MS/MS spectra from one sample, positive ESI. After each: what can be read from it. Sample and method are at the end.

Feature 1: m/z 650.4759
109.1014 | 0.12 <C8H13+>
142.9366 | 0.07
164.9191 | 0.12
264.8455 | 0.08
335.1851 | 0.07 <C19H27O5+>
421.2631 | 0.10
509.4558 | 1.00 <C32H61O4+ (loss of C2H8NO4P)>
510.4608 | 0.42
562.4482 | 0.22 <C34H60NO5+ (loss of H9O3P)>
563.4475 | 0.13
631.4680 | 0.11
647.4805 | 0.26
648.4868 | 0.20
650.4802 | 0.67 <C34H69NO8P+ precursor>
Result: phosphatidylethanolamine; PE 29:0; C34H68NO8P; [M+H]+. Sum composition; the individual chains are not resolved. Observed at 10.3 min.

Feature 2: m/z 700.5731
184.0739 | 0.02
252.2706 | 0.09
253.2717 | 0.02
264.2689 | 1.00 <C18H34N+>
265.2730 | 0.20
282.2797 | 0.14 <C18H36NO+>
283.2820 | 0.04
502.4995 | 0.06 <C34H64NO+ (loss of C6H14O7)>
503.5048 | 0.03
504.5153 | 0.02
520.5098 | 0.17 <C34H66NO2+ (loss of C6H12O6)>
521.5159 | 0.05
682.5626 | 0.08 <C40H76NO7+ (loss of H2O)>
683.5650 | 0.03
Result: [M+H]+ of HexCer 18:1;O2/16:0, C40H77NO8 (rule-based lipid annotation). Observed at 10.5 min.

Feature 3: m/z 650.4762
95.0841 | 0.09
142.9375 | 0.12
162.9091 | 0.08
164.9214 | 0.12
264.8450 | 0.13
357.2767 | 0.16
363.1734 | 0.08
411.3619 | 0.26
509.4580 | 1.00 <C32H61O4+ (loss of C2H8NO4P)>
510.4606 | 0.48
511.4600 | 0.07
647.4760 | 0.31
648.4804 | 0.12
650.4813 | 0.13 <C34H69NO8P+ precursor>
Result: Fragments are those of a phosphatidylethanolamine. Mass fits PE 29:0, C34H68NO8P, as [M+H]+. Observed at 10.5 min.

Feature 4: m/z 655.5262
106.0499 | 0.34 <C3H8NO3+>
145.0608 | 0.77 <C5H9N2O3+>
163.0718 | 0.21 <C5H11N2O4+>
233.2267 | 0.36 <C17H29+>
251.2373 | 0.58 <C17H31O+>
280.2643 | 0.97 <C18H34NO+>
281.2672 | 0.23
298.2743 | 0.16 <C18H36NO2+>
308.2589 | 1.00 <C19H34NO2+>
309.2615 | 0.21
326.2692 | 0.39 <C19H36NO3+>
395.2906 | 0.63 <C22H39N2O4+>
413.3003 | 0.43 <C22H41N2O5+>
637.5140 | 0.16 <C37H69N2O6+ (loss of H2O)>
Result: C37H71N2O7+; most likely C37H70N2O7 as [M+H]+. No structure assigned. Observed at 10.8 min.
Structure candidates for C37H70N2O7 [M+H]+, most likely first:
- CC(C)CCCCCCCCCCCC(=O)OC(CCCCCCCCCCCC(C)C)CC(=O)NCC(=O)NC(CO)C(=O)O 0.49
- NAGlySer 15:0/17:0, CCCCCCCCCCCCCCC(=O)OC(CCCCCCCC)CCCCCCCC(=O)NCC(=O)NC(CO)C(=O)O 0.05
- other 0.46

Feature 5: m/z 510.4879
123.0427 | 0.05
142.9396 | 0.16
224.2371 | 0.06 <C15H30N+>
236.2377 | 0.97 <C16H30N+>
237.2401 | 0.19
242.2513 | 0.06
252.2699 | 0.18
254.2472 | 0.15 <C16H32NO+>
264.2686 | 1.00 <C18H34N+>
265.2732 | 0.17
270.2795 | 0.06 <C17H36NO+>
282.2791 | 0.15 <C18H36NO+>
494.4946 | 0.11
507.3328 | 0.05
Result: Level 3: Cer 32:1;O2 | C32H63NO3 | [M+H]+. Observed at 10.9 min.

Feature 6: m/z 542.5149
123.0418 | 0.09
123.1163 | 0.06 <C9H15+>
235.1320 | 0.06
240.2693 | 0.12 <C16H34N+>
251.1217 | 0.05
252.2690 | 0.43 <C17H34N+>
253.2740 | 0.13
270.2793 | 0.62 <C17H36NO+>
271.2831 | 0.12
272.2571 | 0.08
506.4946 | 0.07 <C33H64NO2+ (loss of 2 H2O)>
524.5043 | 1.00 <C33H66NO3+ (loss of H2O)>
525.5121 | 0.29
526.5152 | 0.07
Result: C33H68NO4+; most likely C33H67NO4 as [M+H]+. No structure assigned. Likely class: Sphingolipids. Observed at 10.9 min.

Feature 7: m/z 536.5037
123.0413 | 0.07
249.1460 | 0.08
252.2675 | 0.31
253.2702 | 0.09
255.1215 | 0.05
262.2473 | 0.06
264.2686 | 1.00 <C18H34N+>
265.2736 | 0.25
282.2787 | 0.32 <C18H36NO+>
283.2823 | 0.07
518.5057 | 0.06
533.3677 | 0.08
533.4106 | 0.07
534.4172 | 0.05
Result: Cer 18:1;O2/16:1, C34H65NO3, [M+H]+; ceramide by its class-specific fragments. Observed at 11.0 min.

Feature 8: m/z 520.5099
123.0404 | 0.02
179.1031 | 0.02
235.1277 | 0.02
252.2693 | 0.13 <C17H34N+>
253.2721 | 0.05
264.2684 | 1.00 <C18H34N+>
265.2715 | 0.23
266.2749 | 0.02
282.2791 | 0.16 <C18H36NO+>
283.2815 | 0.04
293.1727 | 0.02
517.3749 | 0.09
518.3751 | 0.04
Result: [M+H-H2O]+ of Cer 18:1;O2/16:0, C34H67NO3 (rule-based lipid annotation). Observed at 11.4 min.

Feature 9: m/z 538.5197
252.2692 | 0.12 <C17H34N+>
253.2718 | 0.02
256.2637 | 0.02
264.2686 | 1.00 <C18H34N+>
265.2718 | 0.21
282.2798 | 0.18 <C18H36NO+>
283.2835 | 0.03
520.5082 | 0.02
Result: Fragments are those of a ceramide. Mass fits Cer 18:1;O2/16:0, C34H67NO3, as [M+H]+. Observed at 11.4 min.

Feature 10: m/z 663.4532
383.1407 | 0.06 <C22H24O4P+>
384.1465 | 0.03
439.2042 | 0.31 <C26H32O4P+>
440.2081 | 0.09
495.2670 | 1.00 <C30H40O4P+ (loss of C12H24)>
496.2694 | 0.29
497.2690 | 0.03
551.3273 | 0.59 <C34H48O4P+ (loss of C8H16)>
552.3333 | 0.25
553.3389 | 0.04
607.3906 | 0.38 <C38H56O4P+ (loss of C4H8)>
608.3915 | 0.18
609.4030 | 0.04
663.4513 | 0.15 <C42H64O4P+ precursor>
Result: Level 2: Tris(2,4-di-tert-butylphenyl)phosphate | C42H63O4P | [M+H]+ | CC(C)(C)c1ccc(OP(=O)(Oc2ccc(C(C)(C)C)cc2C(C)(C)C)Oc2ccc(C(C)(C)C)cc2C(C)(C)C)c(C(C)(C)C)c1. Belongs to Organic acids and derivatives / Organic phosphoric acids and derivatives. Observed at 11.9 min.

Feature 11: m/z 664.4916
90.9777 | 0.11
158.9629 | 0.33
200.9520 | 0.18
226.9506 | 1.00
252.8739 | 0.08
268.2654 | 0.12
294.9397 | 0.08
311.2986 | 0.21
312.3025 | 0.11
362.9273 | 0.10
523.4730 | 0.87 <C33H63O4+ (loss of C2H8NO4P)>
524.4758 | 0.28
525.4783 | 0.09
662.4403 | 0.12
Result: PE 30:0, C35H70NO8P, [M+H]+; phosphatidylethanolamine by its class-specific fragments. Only the total of carbons and double bonds is known. Observed at 13.2 min.

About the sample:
Source: Homo sapiens
Mass spectrometer: maXis
Study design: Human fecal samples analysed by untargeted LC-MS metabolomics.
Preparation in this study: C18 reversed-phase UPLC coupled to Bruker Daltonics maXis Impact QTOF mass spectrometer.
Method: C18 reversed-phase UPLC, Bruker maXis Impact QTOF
Material: feces
Dataset: ONR - Human- QTOF
